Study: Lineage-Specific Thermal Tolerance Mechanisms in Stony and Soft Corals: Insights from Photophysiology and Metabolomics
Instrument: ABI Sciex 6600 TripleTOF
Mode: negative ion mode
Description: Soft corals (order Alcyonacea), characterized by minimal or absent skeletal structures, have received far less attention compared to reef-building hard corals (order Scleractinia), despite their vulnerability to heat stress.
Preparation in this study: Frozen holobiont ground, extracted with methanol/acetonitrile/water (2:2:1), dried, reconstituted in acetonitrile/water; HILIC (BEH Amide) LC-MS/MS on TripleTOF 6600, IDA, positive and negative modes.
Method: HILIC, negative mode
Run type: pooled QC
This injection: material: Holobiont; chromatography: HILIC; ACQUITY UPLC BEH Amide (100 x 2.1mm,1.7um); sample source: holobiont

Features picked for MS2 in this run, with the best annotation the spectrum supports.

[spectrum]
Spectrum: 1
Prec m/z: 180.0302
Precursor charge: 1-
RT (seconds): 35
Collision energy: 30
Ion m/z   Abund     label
50.0059   4
52.0184   5         C3H2N-
65.9986   100       C3NO-
79.0070   8
79.9570   15
80.0133   30        C4H2NO-
96.0082   4         C4H2NO2- (C4H4O2 lost)
107.0003  72
108.0093  20
122.9968  12
152.0014  7
The ion is C8H6NO4-. Estimated probability 1.00.

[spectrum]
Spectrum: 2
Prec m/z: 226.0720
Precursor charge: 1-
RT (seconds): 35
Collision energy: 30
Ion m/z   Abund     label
52.0196   5         C3H2N-
65.9990   65        C3NO-
79.0063   10
80.0146   37        C4H2NO-
96.0087   10        C4H2NO2-
107.0012  100
108.0089  40
122.9966  49
124.0406  3
150.9910  4
151.9992  23
180.0297  8         C8H6NO4- (C2H6O lost)
C10H12NO5-; most likely C10H13NO5 as [M-H]-. No structure assigned. Estimated probability 0.99.
Structure candidates for C10H13NO5 [M-H]-, most likely first: 0.09 diethyl 3-hydroxy-1H-pyrrole-2,5-dicarboxylate, CCOC(=O)c1cc(O)c(C(=O)OCC)[nH]1; 0.06 diethyl 3-hydroxy-1H-pyrrole-2,4-dicarboxylate, CCOC(=O)c1c[nH]c(C(=O)OCC)c1O; 0.85 something else

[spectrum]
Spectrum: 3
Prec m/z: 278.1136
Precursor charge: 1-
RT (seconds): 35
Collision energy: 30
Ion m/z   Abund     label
65.9988   2
82.0665   26        C5H8N-
124.0402  15        C6H6NO2-
126.0568  12        C6H8NO2-
133.0406  4
161.0708  99        C9H9N2O-
207.1142  100       C11H15N2O2- (C2HNO2 lost)
Ion C13H16N3O4-; neutral C13H17N3O4, RDBE 7; structure open.

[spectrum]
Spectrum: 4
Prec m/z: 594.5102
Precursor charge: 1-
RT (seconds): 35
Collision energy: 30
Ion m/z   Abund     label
59.0139   3
280.2632  4
504.4841  2
534.4894  100       C34H64NO3- (C2H4O2 lost)
C36H68NO5-; most likely C34H65NO3 as [M+CH3COO]-. No structure assigned. Estimated probability 1.00.

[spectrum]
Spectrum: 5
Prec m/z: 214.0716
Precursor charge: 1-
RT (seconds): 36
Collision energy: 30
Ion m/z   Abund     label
41.9990   100       CNO-
99.0095   3
136.0039  2
Formula only (level 4): ion C9H12NO5-; adduct uncertain.

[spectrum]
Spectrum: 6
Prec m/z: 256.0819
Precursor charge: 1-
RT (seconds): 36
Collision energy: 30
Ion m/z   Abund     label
41.9989   16        CNO-
65.9984   100       C3NO-
80.0143   12        C4H2NO-
90.0363   7         C6H4N-
106.0317  13
108.0113  7
109.0295  6         C6H5O2-
111.0461  6         C6H7O2-
112.0399  20        C5H6NO2-
118.0294  8         C7H4NO-
134.0247  27        C7H4NO2-
136.0038  7
136.0406  10        C7H6NO2-
137.0219  14
149.0138  15
150.0206  6         C7H4NO3-
150.9898  19
162.0206  27
Best ion formula, uncertain: C11H14NO6-. Estimated probability 0.79.

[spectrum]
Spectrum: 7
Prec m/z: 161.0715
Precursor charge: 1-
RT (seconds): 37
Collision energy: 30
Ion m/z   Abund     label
50.0054   3
52.0194   13        C3H2N-
65.9988   25        C3NO- (C6H9N lost)
78.0363   3
105.0262  2
106.0271  3
108.0457  2
132.0339  3
133.0405  100       C7H5N2O- (C2H4 lost)
159.0529  12
161.0725  14        C9H9N2O- precursor
The ion is C9H9N2O-. Estimated probability 0.99.

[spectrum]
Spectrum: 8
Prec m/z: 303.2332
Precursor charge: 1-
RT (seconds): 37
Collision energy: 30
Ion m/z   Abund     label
41.0042   3
59.0142   80        C2H3O2-
71.0142   5         C3H3O2-
83.0502   7         C5H7O-
135.0811  2
163.0737  2
163.1473  3
177.0895  4
177.1653  6         C13H21-
191.1084  2
200.0362  3
205.1965  4         C15H25- (C5H6O2 lost)
231.2125  14        C17H27- (C3H4O2 lost)
249.0765  2
259.2430  19        C19H31- (CO2 lost)
285.2204  5         C20H29O- (H2O lost)
301.2161  3
303.2331  100       C20H31O2- precursor
The ion is C20H31O2-. May be an in-source fragment. Estimated probability 1.00.

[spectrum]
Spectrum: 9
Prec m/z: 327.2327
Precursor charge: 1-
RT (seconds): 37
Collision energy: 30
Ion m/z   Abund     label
59.0144   100       C2H3O2-
67.0548   4
107.0867  3
112.0405  4
121.1041  7
133.1012  3
135.1178  6         C10H15-
147.1171  4
149.1335  7         C11H17-
161.1315  4
163.0763  3
175.1490  6         C13H19-
183.0118  5
184.0206  7
229.1968  6         C17H25- (C5H6O2 lost)
281.2466  3
283.2326  3
283.2465  3
Lipid FA 22:6 (C22H32O2, [M-H]-); chains and positions are not fixed. Estimated probability 0.94.

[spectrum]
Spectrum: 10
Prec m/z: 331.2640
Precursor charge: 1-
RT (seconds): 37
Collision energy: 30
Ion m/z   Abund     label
59.0140   9         C2H3O2-
61.9886   3
71.0149   1         C3H3O2-
83.0496   1         C5H7O-
155.1069  1         C9H15O2-
219.1389  1         C14H19O2-
233.2264  1         C17H29- (C5H6O2 lost)
259.2416  3         C19H31- (C3H4O2 lost)
287.2737  4         C21H35- (CO2 lost)
313.2539  3         C22H33O- (H2O lost)
329.2466  2
331.2648  100       C22H35O2- precursor
The ion is C22H35O2-. Class: Fatty Acyls. Estimated probability 1.00.

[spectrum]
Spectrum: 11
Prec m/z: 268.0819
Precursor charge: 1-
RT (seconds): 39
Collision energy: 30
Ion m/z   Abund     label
43.0196   2
59.0142   3
65.9991   100       C3NO-
69.0342   2
71.0136   6         C3H3O2-
83.0141   3
97.0293   8         C5H5O2-
112.0402  57        C5H6NO2-
113.0242  3
Best ion formula, uncertain: C12H14NO6-. This ion alone may not settle the call. Estimated probability 0.64.

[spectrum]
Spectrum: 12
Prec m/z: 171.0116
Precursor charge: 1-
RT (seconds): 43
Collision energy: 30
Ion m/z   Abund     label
41.0049   3
41.9977   11
79.9575   100
80.9672   4
96.9594   7
107.0490  24        C7H7O- (O2S lost)
107.0577  5
125.0078  4
138.9725  4
171.0113  39        C7H7O3S- precursor
C7H7O3S-; most likely C7H8O3S as [M-H]-. No structure assigned. Estimated probability 0.96.
Structure candidates for C7H8O3S [M-H]-, most likely first: 0.21 p-Toluenesulfonic acid, Cc1ccc(S(=O)(=O)O)cc1; 0.05 2-Methylbenzenesulfonic acid, Cc1ccccc1S(=O)(=O)O; 0.74 something else

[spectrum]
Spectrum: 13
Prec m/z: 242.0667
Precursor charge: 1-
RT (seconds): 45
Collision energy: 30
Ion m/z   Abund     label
50.0044   3
65.0039   41        C4HO-
67.0188   3
92.0139   100
92.9983   6
111.0079  13        C5H3O3-
120.0088  33
138.0560  7         C7H8NO2-
139.0399  10        C7H7O3-
Best ion formula, uncertain: C10H12NO6-. Estimated probability 0.72.

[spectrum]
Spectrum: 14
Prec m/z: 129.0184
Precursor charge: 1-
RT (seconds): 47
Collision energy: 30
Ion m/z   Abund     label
41.0046   100       C2HO- (C3H4O3 lost)
43.0192   38        C2H3O- (C3H2O3 lost)
67.0181   38        C4H3O- (CH2O3 lost)
71.0126   88        C3H3O2- (C2H2O2 lost)
The ion is C5H5O4-. Estimated probability 0.99.

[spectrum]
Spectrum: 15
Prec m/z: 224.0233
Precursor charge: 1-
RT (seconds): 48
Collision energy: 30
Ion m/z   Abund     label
41.9986   33        CNO-
57.0336   2
71.0134   5         C3H3O2-
79.9569   100
80.9643   42        HO3S-
83.0166   2
94.9800   11        CH3O3S-
97.0293   9         C5H5O2-
106.9799  27        C2H3O3S-
113.0248  4         C5H5O3-
115.0399  3
123.0106  4
124.0072  71        C2H6NO3S-
143.0355  6         C6H7O4- (H3NO2S lost)
149.9858  61        C3H4NO4S- (C3H6O2 lost)
152.0040  6
161.0438  6
224.0213  11        C6H10NO6S- precursor
The ion is C6H10NO6S-. Class: Carboxylic acids and derivatives. Estimated probability 0.95.

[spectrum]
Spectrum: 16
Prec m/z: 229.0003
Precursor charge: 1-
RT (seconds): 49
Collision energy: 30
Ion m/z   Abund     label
79.9546   3
80.9192   6
87.0095   8         C3H3O3-
96.9604   100       HO4S-
138.9723  3
C5H9O8S-; most likely C5H10O8S as [M-H]-. No structure assigned. Estimated probability 0.98.
Structure candidates for C5H10O8S [M-H]-, most likely first: 0.29 O=S(=O)(O)OCC1OC(O)C(O)C1O; 0.08 O=C(CO)C(O)C(O)COS(=O)(=O)O (in silico); 0.04 O=S(=O)(O)OC1OC(CO)C(O)C1O; 0.59 something else

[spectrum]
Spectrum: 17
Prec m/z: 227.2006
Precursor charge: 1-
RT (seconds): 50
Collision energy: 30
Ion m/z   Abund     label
78.9184   1
96.9615   1
209.1893  2         C14H25O- (H2O lost)
227.2012  100       C14H27O2- precursor
The ion is C14H27O2-. Class: Fatty Acyls. Estimated probability 0.97.

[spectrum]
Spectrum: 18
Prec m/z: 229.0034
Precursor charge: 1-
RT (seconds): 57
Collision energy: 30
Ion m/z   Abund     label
59.0155   2
79.9594   2
80.9668   3
96.9611   100       HO4S-
98.9572   24
138.9704  15        C2H3O5S- (C3H6O3 lost)
C5H9O8S-; most likely C5H10O8S as [M-H]-. No structure assigned. Estimated probability 0.99.
Structure candidates for C5H10O8S [M-H]-, most likely first: 0.29 O=S(=O)(O)OCC1OC(O)C(O)C1O; 0.08 O=C(CO)C(O)C(O)COS(=O)(=O)O (in silico); 0.04 O=S(=O)(O)OC1OC(CO)C(O)C1O; 0.59 something else

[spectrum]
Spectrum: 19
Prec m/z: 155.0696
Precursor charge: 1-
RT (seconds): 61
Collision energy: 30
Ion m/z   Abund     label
59.0139   100       C2H3O2- (C6H8O lost)
76.9685   5
The ion is C8H11O3-. May be an in-source fragment. Estimated probability 0.98.

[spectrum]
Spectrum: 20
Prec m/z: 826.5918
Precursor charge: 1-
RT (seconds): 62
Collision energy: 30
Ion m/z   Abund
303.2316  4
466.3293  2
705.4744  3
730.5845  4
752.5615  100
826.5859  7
The ion is C46H85NO9P-. Estimated probability 0.98.
